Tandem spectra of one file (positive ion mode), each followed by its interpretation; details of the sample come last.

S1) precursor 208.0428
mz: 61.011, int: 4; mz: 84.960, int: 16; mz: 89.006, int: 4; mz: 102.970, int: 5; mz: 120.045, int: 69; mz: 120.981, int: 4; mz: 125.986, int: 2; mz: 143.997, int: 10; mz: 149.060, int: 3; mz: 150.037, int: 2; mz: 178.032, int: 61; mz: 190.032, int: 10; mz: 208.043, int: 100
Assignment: Ion formula C10H10NO2S+; adduct and structure open. Confidence 1.00. Retention time: 4.1 min.
Peaks:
- m/z 208.043 C10H10NO2S+ (precursor)
- m/z 190.032 C10H8NOS+ loss of H2O
- m/z 178.032 C9H8NOS+ loss of CH2O
- m/z 120.045 C7H6NO+ loss of C3H4OS
- m/z 89.006 C3H5OS+
- m/z 61.011 C2H5S+

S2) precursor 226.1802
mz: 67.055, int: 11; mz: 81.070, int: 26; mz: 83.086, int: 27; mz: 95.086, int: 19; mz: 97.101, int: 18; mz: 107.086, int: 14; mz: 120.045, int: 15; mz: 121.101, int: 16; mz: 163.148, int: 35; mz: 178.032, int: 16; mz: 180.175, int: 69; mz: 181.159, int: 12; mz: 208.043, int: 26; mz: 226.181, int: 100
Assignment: Ion formula C13H24NO2+; adduct and structure open. Confidence 1.00. Retention time: 4.4 min.
Peaks:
- m/z 226.181 C13H24NO2+ (precursor)
- m/z 181.159 C12H21O+ loss of CH3NO
- m/z 180.175 C12H22N+ loss of CH2O2
- m/z 163.148 C12H19+ loss of CH5NO2
- m/z 121.101 C9H13+
- m/z 107.086 C8H11+
- m/z 97.101 C7H13+
- m/z 95.086 C7H11+
- m/z 83.086 C6H11+
- m/z 81.070 C6H9+
- m/z 67.055 C5H7+

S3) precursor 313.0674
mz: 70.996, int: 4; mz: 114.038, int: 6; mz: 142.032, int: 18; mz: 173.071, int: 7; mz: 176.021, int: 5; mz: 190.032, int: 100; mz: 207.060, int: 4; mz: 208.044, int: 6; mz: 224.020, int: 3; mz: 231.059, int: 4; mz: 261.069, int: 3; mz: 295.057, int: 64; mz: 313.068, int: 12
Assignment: Likely formula C13H16N2O3S2 ([M+H]+, ion C13H17N2O3S2+). Confidence 0.99. Retention time: 3.6 min.
Ranked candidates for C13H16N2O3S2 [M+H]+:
- Oc1ccccc1C1=NC(C2NC(C(O)O)CS2)CS1 (in silico), p=0.18
- something else, p=0.82
Peaks:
- m/z 313.068 C13H17N2O3S2+ (precursor)
- m/z 295.057 C13H15N2O2S2+ loss of H2O
- m/z 207.060 C10H11N2OS+
- m/z 190.032 C10H8NOS+
- m/z 176.021 C6H10NOS2+
- m/z 173.071 C10H9N2O+
- m/z 142.032 C6H8NOS+
- m/z 114.038 C5H8NS+

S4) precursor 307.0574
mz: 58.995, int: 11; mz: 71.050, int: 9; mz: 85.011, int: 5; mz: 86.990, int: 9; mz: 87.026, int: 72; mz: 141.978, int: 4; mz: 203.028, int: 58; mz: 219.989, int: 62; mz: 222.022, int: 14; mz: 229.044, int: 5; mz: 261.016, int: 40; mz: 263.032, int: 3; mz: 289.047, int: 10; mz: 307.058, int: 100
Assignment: Likely formula C14H14N2O2S2 ([M+H]+, ion C14H15N2O2S2+). Confidence 0.91. Retention time: 4.6 min.
Peaks:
- m/z 307.058 C14H15N2O2S2+ (precursor)
- m/z 289.047 C14H13N2OS2+ loss of H2O
- m/z 263.032 C12H11N2OS2+ loss of C2H4O
- m/z 261.016 C12H9N2OS2+ loss of C2H6O
- m/z 229.044 C12H9N2OS+ loss of C2H6OS
- m/z 219.989 C10H6NOS2+ loss of C4H9NO
- m/z 203.028 C10H7N2OS+
- m/z 141.978 C5H4NS2+
- m/z 87.026 C4H7S+
- m/z 86.990 C3H3OS+
- m/z 85.011 C4H5S+
- m/z 71.050 C4H7O+
- m/z 58.995 C2H3S+

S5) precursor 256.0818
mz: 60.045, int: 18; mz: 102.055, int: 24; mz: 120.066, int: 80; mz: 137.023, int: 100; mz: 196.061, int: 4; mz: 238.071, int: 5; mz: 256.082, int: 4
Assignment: [M+H]+, C11H13NO6, COC(=O)C(CO)N=C(O)c1cccc(O)c1O, methyl 2-[(2,3-dihydroxybenzoyl)amino]-3-hydroxypropanoate [level 2]. Retention time: 2.3 min.
Peaks:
- m/z 256.082 C11H14NO6+ (precursor)
- m/z 238.071 C11H12NO5+ loss of H2O
- m/z 137.023 C7H5O3+
- m/z 120.066 C4H10NO3+
- m/z 102.055 C4H8NO2+
- m/z 60.045 C2H6NO+

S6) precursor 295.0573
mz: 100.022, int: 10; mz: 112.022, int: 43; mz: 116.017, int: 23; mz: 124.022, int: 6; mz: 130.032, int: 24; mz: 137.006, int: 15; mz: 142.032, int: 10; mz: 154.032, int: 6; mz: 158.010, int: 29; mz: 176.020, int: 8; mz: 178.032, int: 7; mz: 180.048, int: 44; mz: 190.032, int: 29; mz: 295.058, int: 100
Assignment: Likely formula C13H14N2O2S2 ([M+H]+, ion C13H15N2O2S2+). Confidence 0.98. Retention time: 4.5 min.
Peaks:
- m/z 295.058 C13H15N2O2S2+ (precursor)
- m/z 190.032 C10H8NOS+
- m/z 180.048 C9H10NOS+
- m/z 178.032 C9H8NOS+
- m/z 176.020 C6H10NOS2+
- m/z 158.010 C6H8NS2+
- m/z 154.032 C7H8NOS+
- m/z 142.032 C6H8NOS+
- m/z 137.006 C7H5OS+
- m/z 130.032 C5H8NOS+
- m/z 124.022 C6H6NS+
- m/z 116.017 C4H6NOS+
- m/z 112.022 C5H6NS+
- m/z 100.022 C4H6NS+

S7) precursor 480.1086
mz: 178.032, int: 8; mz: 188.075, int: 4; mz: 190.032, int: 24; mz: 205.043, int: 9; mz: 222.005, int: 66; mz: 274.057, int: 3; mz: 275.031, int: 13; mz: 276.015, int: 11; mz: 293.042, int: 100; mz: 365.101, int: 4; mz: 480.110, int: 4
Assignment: Likely formula C21H25N3O4S3 ([M+H]+, ion C21H26N3O4S3+). Likely class: Carboxylic acids and derivatives. Confidence 0.96. Retention time: 4.6 min.
Peaks:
- m/z 480.110 C21H26N3O4S3+ (precursor)
- m/z 293.042 C13H13N2O2S2+
- m/z 275.031 C13H11N2OS2+
- m/z 222.005 C10H8NOS2+
- m/z 205.043 C10H9N2OS+
- m/z 190.032 C10H8NOS+
- m/z 188.075 C8H14NO2S+
- m/z 178.032 C9H8NOS+

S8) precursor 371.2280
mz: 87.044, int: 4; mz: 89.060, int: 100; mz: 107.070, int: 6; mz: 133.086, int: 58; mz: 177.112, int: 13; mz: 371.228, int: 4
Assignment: Ion formula C16H35O9+; adduct and structure open. Likely class: Organooxygen compounds. Confidence 0.99. Retention time: 2.6 min.
Peaks:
- m/z 371.228 C16H35O9+ (precursor)
- m/z 177.112 C8H17O4+
- m/z 133.086 C6H13O3+
- m/z 107.070 C4H11O3+
- m/z 89.060 C4H9O2+
- m/z 87.044 C4H7O2+

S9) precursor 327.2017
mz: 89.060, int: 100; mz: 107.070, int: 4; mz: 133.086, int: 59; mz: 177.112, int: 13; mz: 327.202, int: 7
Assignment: [M+H]+ of C14H30O8: heptaethylene glycol, OCCOCCOCCOCCOCCOCCOCCO. Likely class: Organooxygen compounds. Confidence 0.98. Retention time: 2.3 min.
Ranked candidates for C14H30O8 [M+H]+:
- heptaethylene glycol, OCCOCCOCCOCCOCCOCCOCCO, p=0.98
- something else, p=0.02
Peaks:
- m/z 327.202 C14H31O8+ (precursor)
- m/z 177.112 C8H17O4+ (*CCOCCOCCOCCO)
- m/z 133.086 C6H13O3+ (*CCOCCOCCO)
- m/z 107.070 C4H11O3+ (*OCCOCCO)
- m/z 89.060 C4H9O2+ (*CCOCCO)

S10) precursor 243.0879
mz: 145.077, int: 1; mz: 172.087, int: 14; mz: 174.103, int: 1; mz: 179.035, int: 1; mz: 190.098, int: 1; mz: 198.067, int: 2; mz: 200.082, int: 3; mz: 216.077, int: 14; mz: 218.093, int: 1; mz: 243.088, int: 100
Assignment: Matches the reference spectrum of lumichrome. Formula C12H10N4O2, ion [M+H]+, structure Cc1cc2nc3nc(O)nc(O)c3nc2cc1C. Compound class: Organoheterocyclic compounds / Pteridines and derivatives. Retention time: 3.3 min.
Peaks:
- m/z 243.088 C12H11N4O2+ (precursor)
- m/z 216.077 C11H10N3O2+ loss of HCN
- m/z 200.082 C11H10N3O+ loss of HNCO
- m/z 198.067 C11H8N3O+ loss of CH3NO
- m/z 172.087 C10H10N3+ loss of C2HNO2

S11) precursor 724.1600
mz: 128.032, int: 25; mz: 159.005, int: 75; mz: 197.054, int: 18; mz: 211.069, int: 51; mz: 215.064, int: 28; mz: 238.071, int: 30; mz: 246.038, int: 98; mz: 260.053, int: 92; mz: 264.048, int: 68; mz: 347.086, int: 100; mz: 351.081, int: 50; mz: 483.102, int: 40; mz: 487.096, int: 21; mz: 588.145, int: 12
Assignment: Likely formula C31H31N3O16 ([M+Na]+, ion C31H31N3NaO16+). Confidence 0.99. Retention time: 4.0 min.
Ranked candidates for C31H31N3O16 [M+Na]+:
- COC(=O)C(COC(=O)C(COC(=O)C(CO)NC(=O)c1cccc(O)c1O)NC(=O)c1cccc(O)c1O)NC(=O)c1cccc(O)c1O (in silico), p=0.09
- CC(OC(=O)C(COC(=O)C(CO)NC(=O)c1cccc(O)c1O)NC(=O)c1cccc(O)c1O)C(NC(=O)c1cccc(O)c1O)C(=O)O (in silico), p=0.03
- something else, p=0.88
Peaks:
- m/z 588.145 C24H27N3NaO13+
- m/z 487.096 C20H20N2NaO11+
- m/z 483.102 C21H20N2NaO10+
- m/z 264.048 C10H11NNaO6+
- m/z 260.053 C11H11NNaO5+
- m/z 246.038 C10H9NNaO5+
- m/z 238.071 C11H12NO5+
- m/z 215.064 C6H12N2NaO5+
- m/z 211.069 C7H12N2NaO4+
- m/z 197.054 C6H10N2NaO4+
- m/z 159.005 C7H4NaO3+
- m/z 128.032 C3H7NNaO3+

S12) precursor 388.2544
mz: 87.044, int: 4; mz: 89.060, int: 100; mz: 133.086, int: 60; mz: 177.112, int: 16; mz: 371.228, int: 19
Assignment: [M+NH4]+ of C16H34O9: Octaethylene glycol, OCCOCCOCCOCCOCCOCCOCCOCCO. Likely class: Organooxygen compounds. Confidence 0.91. Retention time: 2.5 min.
Ranked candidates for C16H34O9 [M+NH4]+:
- Octaethylene glycol, OCCOCCOCCOCCOCCOCCOCCOCCO, p=0.91
- something else, p=0.09
Peaks:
- m/z 371.228 C16H35O9+ loss of NH3
- m/z 177.112 C8H17O4+ (*CCOCCOCCOCCO)
- m/z 133.086 C6H13O3+ (*CCOCCOCCO)
- m/z 89.060 C4H9O2+ (*CCOCCO)

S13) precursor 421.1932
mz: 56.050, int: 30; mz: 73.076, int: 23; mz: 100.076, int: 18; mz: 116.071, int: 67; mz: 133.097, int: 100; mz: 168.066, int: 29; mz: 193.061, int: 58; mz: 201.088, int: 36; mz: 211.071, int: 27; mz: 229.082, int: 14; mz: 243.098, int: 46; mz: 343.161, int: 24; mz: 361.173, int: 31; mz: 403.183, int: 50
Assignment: [M+H]+ of C16H28N4O9: Schizokinen, CC(=O)N(O)CCCNC(=O)CC(O)(CC(=O)NCCCN(O)C(C)=O)C(=O)O. Likely class: Fatty Acyls. Confidence 0.91. Retention time: 1.2 min.
Ranked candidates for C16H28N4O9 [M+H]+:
- Schizokinen, CC(=O)N(O)CCCNC(=O)CC(O)(CC(=O)NCCCN(O)C(C)=O)C(=O)O, p=0.91
- something else, p=0.09
Peaks:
- m/z 403.183 C16H27N4O8+ loss of H2O
- m/z 361.173 C14H25N4O7+ loss of C2H4O2
- m/z 343.161 C14H23N4O6+ loss of C2H6O3
- m/z 243.098 C10H15N2O5+
- m/z 229.082 C9H13N2O5+
- m/z 211.071 C9H11N2O4+
- m/z 201.088 C8H13N2O4+
- m/z 193.061 C9H9N2O3+
- m/z 168.066 C8H10NO3+
- m/z 133.097 C5H13N2O2+ (*NCCCN(O)C(C)=O)
- m/z 116.071 C5H10NO2+ (*CCCN(O)C(C)=O)
- m/z 100.076 C5H10NO+
- m/z 73.076 C3H9N2+
- m/z 56.050 C3H6N+

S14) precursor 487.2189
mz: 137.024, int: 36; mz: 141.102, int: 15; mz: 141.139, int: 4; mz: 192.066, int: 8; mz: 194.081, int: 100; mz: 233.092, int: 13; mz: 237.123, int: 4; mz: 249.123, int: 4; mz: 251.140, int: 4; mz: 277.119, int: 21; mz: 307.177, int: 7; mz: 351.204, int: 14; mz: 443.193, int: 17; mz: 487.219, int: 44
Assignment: Likely formula C24H30N4O7 ([M+H]+, ion C24H31N4O7+). Likely class: Benzene and substituted derivatives. Confidence 0.96. Retention time: 4.4 min.
Ranked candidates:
- CC1OC(c2cccc(O)c2O)=NC1C(=O)NCCCNCCCNC(=O)c1cccc(O)c1O as [M+H]+ (in silico), p=0.19
- CC(O)C(NC(=O)c1cccc(O)c1O)C(=O)NCCCNCCCNC(=O)c1cccc(O)c1O as [M+H-H2O]+, p=0.06
- something else, p=0.75
Peaks:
- m/z 487.219 C24H31N4O7+ (precursor)
- m/z 443.193 C22H27N4O6+ loss of C2H4O
- m/z 351.204 C17H27N4O4+
- m/z 307.177 C15H23N4O3+
- m/z 277.119 C14H17N2O4+
- m/z 237.123 C12H17N2O3+
- m/z 233.092 C12H13N2O3+
- m/z 194.081 C10H12NO3+
- m/z 192.066 C10H10NO3+
- m/z 141.102 C7H13N2O+
- m/z 137.024 C7H5O3+

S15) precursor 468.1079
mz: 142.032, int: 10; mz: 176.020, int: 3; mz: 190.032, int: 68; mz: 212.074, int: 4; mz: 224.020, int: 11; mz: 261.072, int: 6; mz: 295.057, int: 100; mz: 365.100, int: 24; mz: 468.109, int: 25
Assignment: Likely formula C20H25N3O4S3 ([M+H]+, ion C20H26N3O4S3+). Likely class: Carboxylic acids and derivatives. Confidence 0.93. Retention time: 4.1 min.
Ranked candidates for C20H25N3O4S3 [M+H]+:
- CC(C)(C1=NC(C(=O)O)CS1)C(O)C1CSC(C2CSC(c3ccccc3O)=N2)N1 (in silico), p=0.13
- CC(C1=NC(C)(C(=O)O)CS1)C(O)C1CSC(C2CSC(c3ccccc3O)=N2)N1 (in silico), p=0.06
- COC(=O)C1(C)CSC(CC(O)C2CSC(C3CSC(c4ccccc4O)=N3)N2)=N1 (in silico), p=0.04
- something else, p=0.77
Peaks:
- m/z 468.109 C20H26N3O4S3+ (precursor)
- m/z 365.100 C17H21N2O3S2+
- m/z 295.057 C13H15N2O2S2+
- m/z 261.072 C10H17N2O2S2+
- m/z 224.020 C10H10NOS2+
- m/z 190.032 C10H8NOS+
- m/z 142.032 C6H8NOS+

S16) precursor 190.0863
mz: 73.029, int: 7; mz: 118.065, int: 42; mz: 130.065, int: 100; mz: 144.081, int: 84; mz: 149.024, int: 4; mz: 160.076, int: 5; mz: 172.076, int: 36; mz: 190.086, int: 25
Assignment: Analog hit: Indolelactic acid | O=C(O)C(O)Cc1c[nH]c2ccccc12 | [M+H]+ | delta -15.9949 | -O. (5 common, 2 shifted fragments) Formula C11H11NO2, [M+H]+. The formula is firmer than the structure. Retention time: 2.7 min.
Peaks:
- m/z 190.086 C11H12NO2+ (precursor)
- m/z 172.076 C11H10NO+ loss of H2O
- m/z 160.076 C10H10NO+ loss of CH2O
- m/z 144.081 C10H10N+ loss of CH2O2
- m/z 130.065 C9H8N+ loss of C2H4O2
- m/z 118.065 C8H8N+ loss of C3H4O2

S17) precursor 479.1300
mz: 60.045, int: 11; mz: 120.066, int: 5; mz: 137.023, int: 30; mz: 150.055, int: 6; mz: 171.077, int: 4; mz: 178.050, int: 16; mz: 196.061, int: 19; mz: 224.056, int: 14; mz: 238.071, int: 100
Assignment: Ion formula C21H23N2O11+; adduct and structure open. Likely class: Peptidomimetics. Confidence 1.00. Retention time: 3.5 min.
Peaks:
- m/z 238.071 C11H12NO5+
- m/z 224.056 C10H10NO5+
- m/z 196.061 C9H10NO4+
- m/z 178.050 C9H8NO3+
- m/z 150.055 C8H8NO2+
- m/z 137.023 C7H5O3+
- m/z 120.066 C4H10NO3+
- m/z 60.045 C2H6NO+

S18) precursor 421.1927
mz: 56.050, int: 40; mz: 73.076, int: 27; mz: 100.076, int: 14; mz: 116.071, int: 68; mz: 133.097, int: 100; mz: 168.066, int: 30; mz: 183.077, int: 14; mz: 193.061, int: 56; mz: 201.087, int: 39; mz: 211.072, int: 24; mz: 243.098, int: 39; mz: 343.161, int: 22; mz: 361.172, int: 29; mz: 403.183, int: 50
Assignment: [M+H]+ of C16H28N4O9: Schizokinen, CC(=O)N(O)CCCNC(=O)CC(O)(CC(=O)NCCCN(O)C(C)=O)C(=O)O. Confidence 0.91. Retention time: 0.9 min.
Ranked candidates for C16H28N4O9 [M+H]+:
- Schizokinen, CC(=O)N(O)CCCNC(=O)CC(O)(CC(=O)NCCCN(O)C(C)=O)C(=O)O, p=0.91
- something else, p=0.09
Peaks:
- m/z 403.183 C16H27N4O8+ loss of H2O
- m/z 361.172 C14H25N4O7+ loss of C2H4O2
- m/z 343.161 C14H23N4O6+ loss of C2H6O3
- m/z 243.098 C10H15N2O5+
- m/z 211.072 C9H11N2O4+
- m/z 201.087 C8H13N2O4+
- m/z 193.061 C9H9N2O3+
- m/z 183.077 C8H11N2O3+
- m/z 168.066 C8H10NO3+
- m/z 133.097 C5H13N2O2+ (*NCCCN(O)C(C)=O)
- m/z 116.071 C5H10NO2+ (*CCCN(O)C(C)=O)
- m/z 100.076 C5H10NO+
- m/z 73.076 C3H9N2+
- m/z 56.050 C3H6N+

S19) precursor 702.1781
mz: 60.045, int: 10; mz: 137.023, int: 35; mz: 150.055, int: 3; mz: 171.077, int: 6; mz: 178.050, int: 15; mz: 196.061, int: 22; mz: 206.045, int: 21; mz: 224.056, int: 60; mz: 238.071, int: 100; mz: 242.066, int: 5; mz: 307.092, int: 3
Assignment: Ion formula C31H32N3O16+; adduct and structure open. Another ion of the same compound would help confirm this. Confidence 0.97. Retention time: 4.0 min.
Peaks:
- m/z 242.066 C10H12NO6+
- m/z 238.071 C11H12NO5+
- m/z 224.056 C10H10NO5+
- m/z 206.045 C10H8NO4+
- m/z 196.061 C9H10NO4+
- m/z 178.050 C9H8NO3+
- m/z 171.077 C7H11N2O3+
- m/z 137.023 C7H5O3+
- m/z 60.045 C2H6NO+

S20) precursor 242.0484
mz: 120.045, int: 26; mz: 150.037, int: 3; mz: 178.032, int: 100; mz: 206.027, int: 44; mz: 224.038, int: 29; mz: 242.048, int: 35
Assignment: Likely formula C10H11NO4S ([M+H]+, ion C10H12NO4S+). Confidence 0.98. Retention time: 2.9 min.
Ranked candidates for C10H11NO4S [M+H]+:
- O=C(O)c1ccccc1NC(CS)C(=O)O (in silico), p=0.08
- Oc1ccccc1C1=NC(O)(C(O)O)CS1 (in silico), p=0.04
- something else, p=0.88
Peaks:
- m/z 242.048 C10H12NO4S+ (precursor)
- m/z 224.038 C10H10NO3S+ loss of H2O
- m/z 206.027 C10H8NO2S+ loss of 2 H2O
- m/z 178.032 C9H8NOS+ loss of CH2O2 + H2O
- m/z 120.045 C7H6NO+

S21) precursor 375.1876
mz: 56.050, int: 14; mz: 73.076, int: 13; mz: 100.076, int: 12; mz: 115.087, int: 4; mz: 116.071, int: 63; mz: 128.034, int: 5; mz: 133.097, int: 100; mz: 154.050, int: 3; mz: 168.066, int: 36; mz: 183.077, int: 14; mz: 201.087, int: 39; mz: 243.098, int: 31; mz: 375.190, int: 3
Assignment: Likely formula C15H26N4O7 ([M+H]+, ion C15H27N4O7+). Confidence 0.97. Retention time: 1.1 min.
Ranked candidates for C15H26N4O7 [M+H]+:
- CC(=O)N(O)CCCNC(=O)CC(=O)CC(=O)NCCCN(O)C(C)=O (in silico), p=0.22
- something else, p=0.78
Peaks:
- m/z 375.190 C15H27N4O7+ (precursor)
- m/z 243.098 C10H15N2O5+
- m/z 201.087 C8H13N2O4+
- m/z 183.077 C8H11N2O3+
- m/z 168.066 C8H10NO3+
- m/z 133.097 C5H13N2O2+
- m/z 128.034 C5H6NO3+
- m/z 116.071 C5H10NO2+
- m/z 115.087 C5H11N2O+
- m/z 100.076 C5H10NO+
- m/z 73.076 C3H9N2+
- m/z 56.050 C3H6N+

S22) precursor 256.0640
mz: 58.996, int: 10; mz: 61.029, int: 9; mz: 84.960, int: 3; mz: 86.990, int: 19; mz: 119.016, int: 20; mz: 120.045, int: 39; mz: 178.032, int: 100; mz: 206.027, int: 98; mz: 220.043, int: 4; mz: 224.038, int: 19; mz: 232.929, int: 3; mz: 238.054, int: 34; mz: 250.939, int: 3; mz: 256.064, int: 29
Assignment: Likely formula C11H13NO4S ([M+H]+, ion C11H14NO4S+). Confidence 0.98. Retention time: 3.4 min.
Peaks:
- m/z 256.064 C11H14NO4S+ (precursor)
- m/z 238.054 C11H12NO3S+ loss of H2O
- m/z 224.038 C10H10NO3S+ loss of CH4O
- m/z 206.027 C10H8NO2S+ loss of CH6O2
- m/z 178.032 C9H8NOS+ loss of C2H6O3
- m/z 120.045 C7H6NO+
- m/z 119.016 C4H7O2S+
- m/z 86.990 C3H3OS+
- m/z 61.029 C2H5O2+
- m/z 58.996 C2H3S+

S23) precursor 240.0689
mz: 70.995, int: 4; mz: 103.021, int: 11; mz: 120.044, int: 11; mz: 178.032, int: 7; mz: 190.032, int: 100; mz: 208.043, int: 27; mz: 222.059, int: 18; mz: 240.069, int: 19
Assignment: Likely formula C11H13NO3S ([M+H]+, ion C11H14NO3S+). Confidence 0.97. Retention time: 4.1 min.
Ranked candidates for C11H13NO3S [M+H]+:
- COC(O)C1CSC(c2ccccc2O)=N1 (in silico), p=0.09
- COCC1(O)CSC(c2ccccc2O)=N1 (in silico), p=0.04
- COC1(CO)CSC(c2ccccc2O)=N1 (in silico), p=0.03
- COC1SC(c2ccccc2O)=NC1CO (in silico), p=0.03
- something else, p=0.81
Peaks:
- m/z 240.069 C11H14NO3S+ (precursor)
- m/z 222.059 C11H12NO2S+ loss of H2O
- m/z 208.043 C10H10NO2S+ loss of CH4O
- m/z 190.032 C10H8NOS+ loss of CH6O2
- m/z 178.032 C9H8NOS+ loss of C2H6O2
- m/z 120.044 C7H6NO+
- m/z 103.021 C4H7OS+
- m/z 70.995 C3H3S+

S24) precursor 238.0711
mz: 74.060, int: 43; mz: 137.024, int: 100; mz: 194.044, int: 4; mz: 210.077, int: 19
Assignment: Ion formula probably C11H12NO5+. Confidence 0.63. Retention time: 4.4 min.
Ranked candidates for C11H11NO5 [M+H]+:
- CC1OC(c2cccc(O)c2O)=NC1C(=O)O, p=0.07
- CC1OC(=O)C1NC(=O)c1cccc(O)c1O, p=0.04
- something else, p=0.89
Peaks:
- m/z 210.077 C10H12NO4+ loss of CO
- m/z 194.044 C9H8NO4+ loss of C2H4O
- m/z 137.024 C7H5O3+
- m/z 74.060 C3H8NO+

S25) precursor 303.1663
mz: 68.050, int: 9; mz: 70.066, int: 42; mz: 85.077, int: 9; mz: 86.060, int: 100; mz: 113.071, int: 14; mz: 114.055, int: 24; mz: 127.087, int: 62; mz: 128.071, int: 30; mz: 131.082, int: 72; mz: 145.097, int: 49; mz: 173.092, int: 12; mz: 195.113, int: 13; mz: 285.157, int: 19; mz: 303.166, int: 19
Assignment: Likely formula C12H22N4O5 ([M+H]+, ion C12H23N4O5+). Likely class: Carboxylic acids and derivatives. Confidence 0.91. Retention time: 0.7 min.
Ranked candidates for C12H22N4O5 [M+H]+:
- CC(=O)N(O)CCCC(N)C(=O)NC1CCCN(O)C1=O (in silico), p=0.23
- something else, p=0.77
Peaks:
- m/z 303.166 C12H23N4O5+ (precursor)
- m/z 285.157 C12H21N4O4+ loss of H2O
- m/z 195.113 C10H15N2O2+
- m/z 173.092 C7H13N2O3+
- m/z 145.097 C6H13N2O2+
- m/z 131.082 C5H11N2O2+
- m/z 128.071 C6H10NO2+
- m/z 127.087 C6H11N2O+
- m/z 114.055 C5H8NO2+
- m/z 113.071 C5H9N2O+
- m/z 86.060 C4H8NO+
- m/z 85.077 C4H9N2+
- m/z 70.066 C4H8N+
- m/z 68.050 C4H6N+

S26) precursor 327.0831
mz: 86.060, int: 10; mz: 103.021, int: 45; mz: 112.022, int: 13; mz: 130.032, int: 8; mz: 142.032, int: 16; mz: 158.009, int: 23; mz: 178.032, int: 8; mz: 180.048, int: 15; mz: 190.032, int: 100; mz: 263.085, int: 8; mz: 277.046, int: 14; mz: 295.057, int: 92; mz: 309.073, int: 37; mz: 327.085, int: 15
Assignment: Likely formula C14H18N2O3S2 ([M+H]+, ion C14H19N2O3S2+). Confidence 1.00. Retention time: 4.1 min.
Ranked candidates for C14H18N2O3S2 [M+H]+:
- COC(O)C1CSC(C2CSC(c3ccccc3O)=N2)N1 (in silico), p=0.20
- something else, p=0.80
Peaks:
- m/z 327.085 C14H19N2O3S2+ (precursor)
- m/z 309.073 C14H17N2O2S2+ loss of H2O
- m/z 295.057 C13H15N2O2S2+ loss of CH4O
- m/z 277.046 C13H13N2OS2+ loss of CH6O2
- m/z 263.085 C13H15N2O2S+ loss of CH4OS
- m/z 190.032 C10H8NOS+
- m/z 180.048 C9H10NOS+
- m/z 178.032 C9H8NOS+
- m/z 158.009 C6H8NS2+
- m/z 142.032 C6H8NOS+
- m/z 130.032 C5H8NOS+
- m/z 112.022 C5H6NS+
- m/z 103.021 C4H7OS+
- m/z 86.060 C4H8NO+

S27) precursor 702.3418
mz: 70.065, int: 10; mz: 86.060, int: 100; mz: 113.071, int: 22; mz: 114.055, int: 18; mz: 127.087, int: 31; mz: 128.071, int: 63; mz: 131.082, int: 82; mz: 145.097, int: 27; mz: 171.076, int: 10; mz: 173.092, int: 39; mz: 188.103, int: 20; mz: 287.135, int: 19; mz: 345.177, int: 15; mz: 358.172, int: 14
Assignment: Likely formula C28H47N9O12 ([M+H]+, ion C28H48N9O12+). Likely class: Carboxylic acids and derivatives. Confidence 0.97. Retention time: 2.1 min.
Ranked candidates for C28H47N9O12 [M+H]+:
- CC(=O)N(O)CCCC1NC(=O)CNC(=O)CNC(=O)C(C)NC(=O)C(CCCN(O)C(C)=O)NC(=O)C(CCCN(O)C(C)=O)NC1=O (in silico), p=0.15
- CC(=O)N(O)CCCC1N=C(O)CN=C(O)C(C)N=C(O)CN=C(O)C(CCCN(O)C(C)=O)N=C(O)C(CCCN(O)C(C)=O)N=C1O, p=0.05
- something else, p=0.80
Peaks:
- m/z 287.135 C11H19N4O5+
- m/z 188.103 C7H14N3O3+
- m/z 173.092 C7H13N2O3+
- m/z 171.076 C7H11N2O3+
- m/z 145.097 C6H13N2O2+
- m/z 131.082 C5H11N2O2+
- m/z 128.071 C6H10NO2+
- m/z 127.087 C6H11N2O+
- m/z 114.055 C5H8NO2+
- m/z 113.071 C5H9N2O+
- m/z 86.060 C4H8NO+
- m/z 70.065 C4H8N+

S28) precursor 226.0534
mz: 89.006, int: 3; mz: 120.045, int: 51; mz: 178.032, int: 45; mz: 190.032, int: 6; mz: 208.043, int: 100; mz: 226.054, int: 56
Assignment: Likely formula C10H11NO3S ([M+H]+, ion C10H12NO3S+). Confidence 0.96. Retention time: 3.6 min.
Ranked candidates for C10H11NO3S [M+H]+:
- OCC1N=C(c2ccccc2O)SC1O (in silico), p=0.05
- Oc1ccccc1C1=NC(C(O)O)CS1 (in silico), p=0.04
- OCC1(O)CSC(c2ccccc2O)=N1 (in silico), p=0.03
- something else, p=0.88
Peaks:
- m/z 226.054 C10H12NO3S+ (precursor)
- m/z 208.043 C10H10NO2S+ loss of H2O
- m/z 190.032 C10H8NOS+ loss of 2 H2O
- m/z 178.032 C9H8NOS+ loss of CH4O2
- m/z 120.045 C7H6NO+

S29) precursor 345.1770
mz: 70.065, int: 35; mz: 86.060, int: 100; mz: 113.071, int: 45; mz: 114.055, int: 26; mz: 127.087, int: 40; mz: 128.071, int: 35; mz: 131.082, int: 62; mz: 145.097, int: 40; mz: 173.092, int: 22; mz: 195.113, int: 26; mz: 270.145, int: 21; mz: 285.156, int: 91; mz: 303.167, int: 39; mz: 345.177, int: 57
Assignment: Neutral formula C14H24N4O6 ([M+H]+); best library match Rhodotorulic acid, SMILES CC(=O)N(O)CCCC1NC(=O)C(CCCN(O)C(C)=O)NC1=O. Retention time: 1.0 min.
Peaks:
- m/z 345.177 C14H25N4O6+ (precursor)
- m/z 303.167 C12H23N4O5+ loss of C2H2O
- m/z 285.156 C12H21N4O4+ loss of C2H4O2
- m/z 270.145 C12H20N3O4+ (*CCCC1NC(=O)C(CCCN(O)C(C)=O)NC1=O)
- m/z 195.113 C10H15N2O2+
- m/z 173.092 C7H13N2O3+
- m/z 145.097 C6H13N2O2+
- m/z 131.082 C5H11N2O2+
- m/z 128.071 C6H10NO2+
- m/z 127.087 C6H11N2O+
- m/z 114.055 C5H8NO2+
- m/z 113.071 C5H9N2O+
- m/z 86.060 C4H8NO+
- m/z 70.065 C4H8N+

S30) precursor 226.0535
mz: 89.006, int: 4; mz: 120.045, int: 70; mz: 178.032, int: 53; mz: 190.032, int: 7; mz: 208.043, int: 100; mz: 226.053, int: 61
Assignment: Likely formula C10H11NO3S ([M+H]+, ion C10H12NO3S+). Confidence 0.96. Retention time: 3.3 min.
Ranked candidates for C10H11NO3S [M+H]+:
- OCC1N=C(c2ccccc2O)SC1O (in silico), p=0.05
- Oc1ccccc1C1=NC(C(O)O)CS1 (in silico), p=0.04
- OCC1(O)CSC(c2ccccc2O)=N1 (in silico), p=0.03
- something else, p=0.88
Peaks:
- m/z 226.053 C10H12NO3S+ (precursor)
- m/z 208.043 C10H10NO2S+ loss of H2O
- m/z 190.032 C10H8NOS+ loss of 2 H2O
- m/z 178.032 C9H8NOS+ loss of CH4O2
- m/z 120.045 C7H6NO+
- m/z 89.006 C3H5OS+

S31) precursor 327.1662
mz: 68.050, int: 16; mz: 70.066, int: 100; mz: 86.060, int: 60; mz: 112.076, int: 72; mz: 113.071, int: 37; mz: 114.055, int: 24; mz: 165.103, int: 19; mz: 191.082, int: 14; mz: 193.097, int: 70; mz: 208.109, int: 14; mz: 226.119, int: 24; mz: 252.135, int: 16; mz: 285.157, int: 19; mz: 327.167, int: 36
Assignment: Ion formula C14H23N4O5+; adduct and structure open. Likely class: Carboxylic acids and derivatives. Confidence 0.98. Retention time: 0.8 min.
Ranked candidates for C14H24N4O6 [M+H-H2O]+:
- Rhodotorulic acid, CC(=O)N(O)CCCC1N=C(O)C(CCCN(O)C(C)=O)N=C1O, p=0.28
- something else, p=0.72
Peaks:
- m/z 327.167 C14H23N4O5+ (precursor)
- m/z 252.135 C12H18N3O3+ loss of C2H5NO2
- m/z 226.119 C10H16N3O3+
- m/z 208.109 C10H14N3O2+
- m/z 193.097 C10H13N2O2+
- m/z 191.082 C10H11N2O2+
- m/z 165.103 C9H13N2O+
- m/z 114.055 C5H8NO2+
- m/z 113.071 C5H9N2O+
- m/z 112.076 C6H10NO+
- m/z 86.060 C4H8NO+
- m/z 70.066 C4H8N+
- m/z 68.050 C4H6N+

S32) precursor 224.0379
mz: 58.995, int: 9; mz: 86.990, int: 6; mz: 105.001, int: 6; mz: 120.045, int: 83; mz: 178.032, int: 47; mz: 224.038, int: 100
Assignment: Putatively Dihydroaeruginoic acid (C10H9NO3S, [M+H]+): O=C(O)C1CSC(c2ccccc2O)=N1. Retention time: 3.8 min.
Peaks:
- m/z 224.038 C10H10NO3S+ (precursor)
- m/z 178.032 C9H8NOS+ loss of CH2O2
- m/z 120.045 C7H6NO+
- m/z 105.001 C3H5O2S+
- m/z 86.990 C3H3OS+
- m/z 58.995 C2H3S+

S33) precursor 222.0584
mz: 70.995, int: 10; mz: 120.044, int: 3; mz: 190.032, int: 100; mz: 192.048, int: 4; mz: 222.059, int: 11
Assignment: Ion formula C11H12NO2S+; adduct and structure open. Confidence 1.00. Retention time: 4.1 min.
Peaks:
- m/z 222.059 C11H12NO2S+ (precursor)
- m/z 190.032 C10H8NOS+ loss of CH4O
- m/z 70.995 C3H3S+

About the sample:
Mass spectrometer: Q Exactive
Preparation in this study: Methanol extraction of cultures; C18 reversed-phase UHPLC, Thermo Q Exactive, positive polarity data-dependent LC-MS/MS.
Run type: standard
Study: Cheese culture extracts 20190516
Keywords: cheese, bacteria, siderophore
MassIVE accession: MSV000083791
